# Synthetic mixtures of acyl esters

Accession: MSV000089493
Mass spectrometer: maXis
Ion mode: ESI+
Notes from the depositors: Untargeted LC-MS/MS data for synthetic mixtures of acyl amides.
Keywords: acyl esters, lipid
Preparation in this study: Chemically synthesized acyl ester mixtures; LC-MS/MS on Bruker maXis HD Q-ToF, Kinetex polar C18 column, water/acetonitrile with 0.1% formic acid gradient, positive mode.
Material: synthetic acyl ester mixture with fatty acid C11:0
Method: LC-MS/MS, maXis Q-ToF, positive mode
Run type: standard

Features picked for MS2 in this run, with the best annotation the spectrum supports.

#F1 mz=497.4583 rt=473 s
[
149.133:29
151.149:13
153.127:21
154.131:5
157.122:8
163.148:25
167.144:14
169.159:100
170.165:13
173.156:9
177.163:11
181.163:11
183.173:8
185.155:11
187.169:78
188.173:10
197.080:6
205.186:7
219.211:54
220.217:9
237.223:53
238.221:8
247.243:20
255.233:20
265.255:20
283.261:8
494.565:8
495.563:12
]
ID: Composition C31H61O4+; not identified further. (p = 0.90).
Peak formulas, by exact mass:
247.243 = C18H31+
219.211 = C16H27+
187.169 = C11H23O2+
185.155 = C11H21O2+
177.163 = C13H21+
169.159 = C11H21O+
163.148 = C12H19+
157.122 = C9H17O2+
153.127 = C10H17O+
151.149 = C11H19+
149.133 = C11H17+

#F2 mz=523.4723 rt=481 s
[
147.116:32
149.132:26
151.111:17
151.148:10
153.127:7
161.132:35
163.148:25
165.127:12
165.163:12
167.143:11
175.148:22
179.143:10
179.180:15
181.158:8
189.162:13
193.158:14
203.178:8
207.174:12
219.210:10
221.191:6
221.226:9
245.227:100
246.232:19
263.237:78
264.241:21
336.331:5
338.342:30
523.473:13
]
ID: Composition C33H63O4+; not identified further. Likely class: Fatty Acyls. (p = 0.97).
Peak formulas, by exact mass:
523.473 = precursor
263.237 = C18H31O+
245.227 = C18H29+
221.226 = C16H29+
221.191 = C15H25O+
207.174 = C14H23O+
181.158 = C12H21O+
179.180 = C13H23+
179.143 = C12H19O+
175.148 = C13H19+
167.143 = C11H19O+
165.163 = C12H21+
165.127 = C11H17O+
163.148 = C12H19+
161.132 = C12H17+
153.127 = C10H17O+
151.148 = C11H19+
151.111 = C10H15O+
149.132 = C11H17+
147.116 = C11H15+

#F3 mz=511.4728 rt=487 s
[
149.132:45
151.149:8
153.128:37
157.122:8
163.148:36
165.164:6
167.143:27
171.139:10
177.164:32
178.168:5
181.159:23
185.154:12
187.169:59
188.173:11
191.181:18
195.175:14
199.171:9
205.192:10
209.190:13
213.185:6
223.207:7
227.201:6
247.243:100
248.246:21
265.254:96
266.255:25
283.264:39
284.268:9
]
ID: Composition C32H63O4+; not identified further. Likely class: Fatty Acyls. (p = 1.00).
Peak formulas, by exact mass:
283.264 = C18H35O2+
247.243 = C18H31+
227.201 = C14H27O2+
223.207 = C15H27O+
213.185 = C13H25O2+
209.190 = C14H25O+
195.175 = C13H23O+
187.169 = C11H23O2+
185.154 = C11H21O2+
181.159 = C12H21O+
177.164 = C13H21+
171.139 = C10H19O2+
167.143 = C11H19O+
165.164 = C12H21+
163.148 = C12H19+
157.122 = C9H17O2+
153.128 = C10H17O+
151.149 = C11H19+
149.132 = C11H17+

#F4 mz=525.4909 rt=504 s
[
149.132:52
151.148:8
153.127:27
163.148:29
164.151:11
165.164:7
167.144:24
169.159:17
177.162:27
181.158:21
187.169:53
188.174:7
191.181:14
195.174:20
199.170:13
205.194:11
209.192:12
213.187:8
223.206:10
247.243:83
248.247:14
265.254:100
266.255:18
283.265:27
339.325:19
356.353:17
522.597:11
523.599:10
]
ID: Composition C33H65O4+; not identified further. (p = 1.00).
Peak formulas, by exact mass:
339.325 = C22H43O2+
265.254 = C18H33O+
247.243 = C18H31+
223.206 = C15H27O+
199.170 = C12H23O2+
195.174 = C13H23O+
187.169 = C11H23O2+
181.158 = C12H21O+
169.159 = C11H21O+
167.144 = C11H19O+
165.164 = C12H21+
163.148 = C12H19+
153.127 = C10H17O+
151.148 = C11H19+
149.132 = C11H17+
